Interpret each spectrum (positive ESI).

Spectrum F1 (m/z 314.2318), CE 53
53.8925 → 3
55.0548 → 7 <C4H7+>
57.0340 → 11 <C3H5O+>
58.0857 → 3
60.0813 → 9 <C3H10N+>
69.0701 → 5 <C5H9+>
85.0287 → 100 <C4H5O2+>
130.1059 → 4
149.0076 → 3
314.2339 → 46 <C17H32NO4+ (precursor)>
Annotation: Composition C17H32NO4+; not identified further. Class: Fatty Acyls. (p = 1.00). Eluted at 6.4 min.

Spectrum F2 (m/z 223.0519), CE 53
53.0392 → 7 <C4H5+ (C8H7ClO2 lost)>
55.9458 → 42
95.0496 → 14 <C6H7O+ (C6H5ClO lost)>
112.9675 → 10
115.0548 → 20 <C9H7+ (C3H5ClO2 lost)>
125.0156 → 13 <C7H6Cl+ (C5H6O2 lost)>
128.0627 → 8
131.0496 → 16 <C9H7O+ (C3H5ClO lost)>
141.0106 → 100 <C7H6ClO+ (C5H6O lost)>
141.0705 → 36 <C11H9+ (CH3ClO2 lost)>
142.0785 → 22 <C11H10+•>
145.0658 → 9 <C10H9O+ (C2H3ClO lost)>
157.0058 → 8 <C7H6ClO2+ (C5H6 lost)>
158.9726 → 9
223.0533 → 22 <C12H12ClO2+ (precursor)>
Annotation: Composition C12H12ClO2+; not identified further. (p = 0.98). Eluted at 6.5 min.

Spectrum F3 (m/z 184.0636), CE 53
58.0656 → 19 <C3H8N+ (C2H6O4S lost)>
59.0734 → 4
59.9307 → 2
60.0813 → 50 <C3H10N+ (C2H4O4S lost)>
71.0732 → 6
86.0968 → 7 <C5H12N+ (H2O4S lost)>
104.1074 → 100 <C5H14NO+ (SO3 lost)>
136.9758 → 3
184.0647 → 39 <C5H14NO4S+ (precursor)>
Annotation: Composition C5H14NO4S+; not identified further. Class: Organic sulfuric acids and derivatives. (p = 1.00). Eluted at 6.7 min.

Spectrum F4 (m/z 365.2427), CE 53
55.0547 → 10 <C4H7+>
56.0500 → 7 <C3H6N+>
65.0390 → 5 <C5H5+>
79.0545 → 18 <C6H7+>
81.0702 → 12 <C6H9+>
84.0448 → 47 <C4H6NO+>
91.0546 → 21 <C7H7+>
93.0703 → 8 <C7H9+>
105.0701 → 20 <C8H9+>
107.0857 → 8 <C8H11+>
117.0698 → 7 <C9H9+>
119.0858 → 18 <C9H11+>
121.1012 → 7 <C9H13+>
129.0708 → 6 <C10H9+>
130.0503 → 19 <C5H8NO3+>
133.1020 → 9 <C10H13+>
145.1019 → 8 <C11H13+>
147.0773 → 17 <C5H11N2O3+>
155.0863 → 6 <C12H11+>
161.1335 → 6 <C12H17+>
203.1440 → 25 <C14H19O+ (C6H14N2O3 lost)>
219.1752 → 100 <C15H23O+ (C5H10N2O3 lost)>
365.2441 → 8 <C20H33N2O4+ (precursor)>
Annotation: C20H33N2O4+; most likely C20H32N2O4 as [M+H]+. No structure assigned. Class: Carboxylic acids and derivatives. (p = 0.97). Eluted at 6.7 min.
Ranked candidates for C20H32N2O4 [M+H]+: CC(C)(C)c1cc(CNC(CCC(N)=O)C(=O)O)cc(C(C)(C)C)c1O (in silico): 0.09; CC(C)(C)c1cc(CNC(=O)CCC(N)C(=O)O)cc(C(C)(C)C)c1O (in silico): 0.05; something else: 0.86

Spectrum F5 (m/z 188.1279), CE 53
56.0499 → 23 <C3H6N+ (C6H12O3 lost)>
59.0497 → 35 <C3H7O+ (C6H11NO2 lost)>
64.9276 → 41
69.0702 → 100 <C5H9+ (C4H9NO3 lost)>
70.0657 → 20 <C4H8N+ (C5H10O3 lost)>
73.0650 → 32 <C4H9O+ (C5H9NO2 lost)>
74.0602 → 31 <C3H8NO+ (C6H10O2 lost)>
91.9513 → 24
115.0753 → 32 <C6H11O2+ (C3H7NO lost)>
117.9411 → 22
142.1232 → 57 <C8H16NO+ (CH2O2 lost)>
146.9805 → 30
Annotation: Composition C9H18NO3+; not identified further. (p = 0.99). Eluted at 6.7 min.

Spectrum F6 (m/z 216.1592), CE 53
51.8990 → 23
56.0500 → 64 <C3H6N+ (C8H16O3 lost)>
86.0965 → 45 <C5H12N+ (C6H10O3 lost)>
92.9006 → 86
109.9103 → 28
112.1125 → 100 <C7H14N+ (C4H8O3 lost)>
151.9384 → 54
158.1183 → 91 <C8H16NO2+ (C3H6O lost)>
Annotation: C11H22NO3+; most likely C11H21NO3 as [M+H]+. No structure assigned. Class: Carboxylic acids and derivatives. (p = 0.97). Eluted at 6.8 min.
Ranked candidates for C11H21NO3 [M+H]+: CC(=O)CC(C)NC(CC(C)C)C(=O)O: 0.30; CCC(C)C(NC(C)CC(C)=O)C(=O)O: 0.06; something else: 0.64

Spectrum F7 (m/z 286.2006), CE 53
55.0548 → 16 <C4H7+>
57.0340 → 12 <C3H5O+>
58.0656 → 7 <C3H8N+>
85.0287 → 100 <C4H5O2+>
97.1015 → 8 <C7H13+ (C8H15NO4 lost)>
165.9030 → 7
186.9275 → 6
286.2036 → 37 <C15H28NO4+ (precursor)>
Annotation: Composition C15H28NO4+; not identified further. Class: Fatty Acyls. (p = 1.00). Eluted at 6.8 min.

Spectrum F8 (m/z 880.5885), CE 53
65.0390 → 17 <C5H5+>
67.0546 → 100 <C5H7+>
69.0702 → 18 <C5H9+>
75.9644 → 7
79.0545 → 35 <C6H7+>
81.0702 → 52 <C6H9+>
91.0546 → 16 <C7H7+>
91.9468 → 7
91.9522 → 12
93.0704 → 16 <C7H9+>
95.0494 → 20 <C6H7O+>
95.0859 → 16 <C7H11+>
145.9349 → 8
328.9890 → 8
572.6597 → 10
596.1541 → 9
603.5356 → 90 <C39H71O4+>
775.7951 → 9
776.3925 → 11
Annotation: Level 3: PI 36:2 | C45H83O13P | [M+NH4]+. Eluted at 7.1 min.

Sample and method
Organism or sample type: Rattus norvegicus
Instrument: Thermo Q Exactive Orbitrap
Run details: treatment: fluoxetine; dose: 15 mg/kg/day; health: chronic social isolation (depression model); time: 3 weeks treatment; material: serum; chromatography: HILIC; SeQuant ZIC-HILIC (150 x 2.1mm,5um)
Title: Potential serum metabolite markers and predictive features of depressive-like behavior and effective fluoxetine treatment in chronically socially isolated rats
